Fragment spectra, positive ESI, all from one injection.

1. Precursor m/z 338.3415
{338.341, 1.000} <precursor>,
{83.086, 0.232} <C6H11+>,
{69.070, 0.220} <C5H9+>,
{97.101, 0.196} <C7H13+>,
{321.314, 0.185},
{57.071, 0.125} <C4H9+>,
{303.305, 0.125} <C22H39+ (H2O + NH3 lost)>,
{95.086, 0.117} <C7H11+>,
{135.117, 0.115} <C10H15+>,
{81.070, 0.111} <C6H9+>,
{111.117, 0.100} <C8H15+>,
{55.055, 0.096} <C4H7+>,
{71.086, 0.096} <C5H11+>,
{121.102, 0.084} <C9H13+>,
{109.102, 0.054} <C8H13+>,
{149.133, 0.045} <C11H17+>,
{100.076, 0.043} <C5H10NO+>,
{107.086, 0.034} <C8H11+>
What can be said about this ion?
FA 22:1 amide, C22H43NO, [M+H]+ (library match). Double-bond position and branching are not determined. Compound class: fatty acid amide. It comes off at 19.8 min.

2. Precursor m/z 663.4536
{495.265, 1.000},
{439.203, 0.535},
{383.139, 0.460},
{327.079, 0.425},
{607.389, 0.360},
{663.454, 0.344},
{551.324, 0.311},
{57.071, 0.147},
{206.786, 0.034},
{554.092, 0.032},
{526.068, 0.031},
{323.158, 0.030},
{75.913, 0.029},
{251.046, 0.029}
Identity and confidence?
Unassigned. It comes off at 19.8 min.

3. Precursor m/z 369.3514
{369.351, 1.000} <precursor>,
{147.117, 0.271} <C11H15+>,
{161.132, 0.257} <C12H17+>,
{95.086, 0.231} <C7H11+>,
{81.070, 0.184} <C6H9+>,
{135.117, 0.184} <C10H15+>,
{109.101, 0.183} <C8H13+>,
{149.133, 0.113} <C11H17+>,
{175.148, 0.112} <C13H19+>,
{83.086, 0.095} <C6H11+>,
{121.101, 0.087} <C9H13+>,
{107.086, 0.086} <C8H11+>,
{105.070, 0.079} <C8H9+>,
{133.101, 0.079} <C10H13+>,
{93.070, 0.077} <C7H9+>,
{69.070, 0.077} <C5H9+>,
{123.117, 0.075} <C9H15+>,
{119.086, 0.073} <C9H11+>
Best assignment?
The ion is C27H45+. Class: Steroids and steroid derivatives. Confidence 1.00. It comes off at 19.9 min.

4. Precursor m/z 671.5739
{671.572, 1.000} <precursor>,
{303.229, 0.163} <C18H32NaO2+>,
{95.086, 0.048} <C7H11+>,
{369.354, 0.047} <C27H45+>,
{73.029, 0.042} <C3H5O2+>,
{341.071, 0.042},
{69.070, 0.041} <C5H9+>,
{334.040, 0.037},
{532.866, 0.036},
{147.116, 0.032}
Best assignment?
[M+Na]+ of CE 18:2, C45H76O2. Another ion of the same compound would help confirm this. Confidence 0.91. It comes off at 19.8 min.

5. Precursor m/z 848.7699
{575.504, 1.000} <C37H67O4+>,
{95.086, 0.648} <C7H11+>,
{551.504, 0.517} <C35H67O4+>,
{549.488, 0.453} <C35H65O4+>,
{81.071, 0.401} <C6H9+>,
{109.101, 0.333} <C8H13+>,
{577.518, 0.276},
{71.086, 0.241} <C5H11+>,
{83.086, 0.213} <C6H11+>,
{67.055, 0.208} <C5H7+>,
{69.070, 0.107} <C5H9+>,
{135.117, 0.093} <C10H15+>,
{97.102, 0.089} <C7H13+>,
{313.273, 0.086} <C19H37O3+>,
{123.116, 0.074} <C9H15+>,
{736.454, 0.071},
{589.523, 0.071} <C38H69O4+>,
{263.236, 0.070}
What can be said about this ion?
Level 3: TG 50:2 | C53H98O6 | [M+NH4]+. Only the total of carbons and double bonds is known. It comes off at 20.1 min.

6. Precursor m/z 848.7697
{575.503, 1.000} <C37H67O4+>,
{551.503, 0.510} <C35H67O4+>,
{549.487, 0.428} <C35H65O4+>,
{95.086, 0.396} <C7H11+>,
{81.070, 0.332} <C6H9+>,
{577.518, 0.258},
{67.055, 0.202} <C5H7+>,
{109.101, 0.197} <C8H13+>,
{71.086, 0.186} <C5H11+>,
{69.070, 0.158} <C5H9+>,
{83.086, 0.091} <C6H11+>,
{123.117, 0.076} <C9H15+>,
{97.101, 0.066} <C7H13+>,
{121.102, 0.060} <C9H13+>,
{603.532, 0.059},
{93.070, 0.052} <C7H9+>,
{79.055, 0.049} <C6H7+>,
{135.116, 0.047} <C10H15+>
Best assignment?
Level 3: TG 50:2 | C53H98O6 | [M+NH4]+. It comes off at 19.9 min.

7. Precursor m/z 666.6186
{369.351, 1.000},
{147.117, 0.209} <C11H15+>,
{161.133, 0.139} <C12H17+>,
{95.086, 0.137} <C7H11+>,
{109.102, 0.126} <C8H13+>,
{81.070, 0.113} <C6H9+>,
{135.117, 0.108} <C10H15+>,
{208.045, 0.052},
{121.102, 0.050} <C9H13+>,
{208.067, 0.049},
{149.132, 0.046},
{107.086, 0.042} <C8H11+>,
{83.086, 0.040} <C6H11+>,
{175.148, 0.039},
{71.086, 0.038},
{133.101, 0.038},
{215.179, 0.035},
{372.874, 0.026}
Identity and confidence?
Level 3: CE 18:2 | C45H76O2 | [M+NH4]+. It comes off at 20.0 min.

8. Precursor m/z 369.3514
{369.351, 1.000} <precursor>,
{147.117, 0.274} <C11H15+>,
{161.132, 0.264} <C12H17+>,
{95.086, 0.236} <C7H11+>,
{81.070, 0.202} <C6H9+>,
{109.101, 0.196} <C8H13+>,
{135.117, 0.176} <C10H15+>,
{175.148, 0.118} <C13H19+>,
{149.132, 0.117} <C11H17+>,
{107.086, 0.098} <C8H11+>,
{121.101, 0.089} <C9H13+>,
{133.101, 0.089} <C10H13+>,
{69.071, 0.086} <C5H9+>,
{123.117, 0.082} <C9H15+>,
{119.086, 0.080} <C9H11+>,
{93.070, 0.079} <C7H9+>,
{105.070, 0.071} <C8H9+>,
{83.086, 0.070} <C6H11+>
Identity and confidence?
The ion is C27H45+. Class: Steroids and steroid derivatives. Confidence 1.00. It comes off at 20.1 min.

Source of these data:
Source: Homo sapiens
MS platform: Q-Exactive HF
Treatment: after mindfulness training
Time: after training
Title: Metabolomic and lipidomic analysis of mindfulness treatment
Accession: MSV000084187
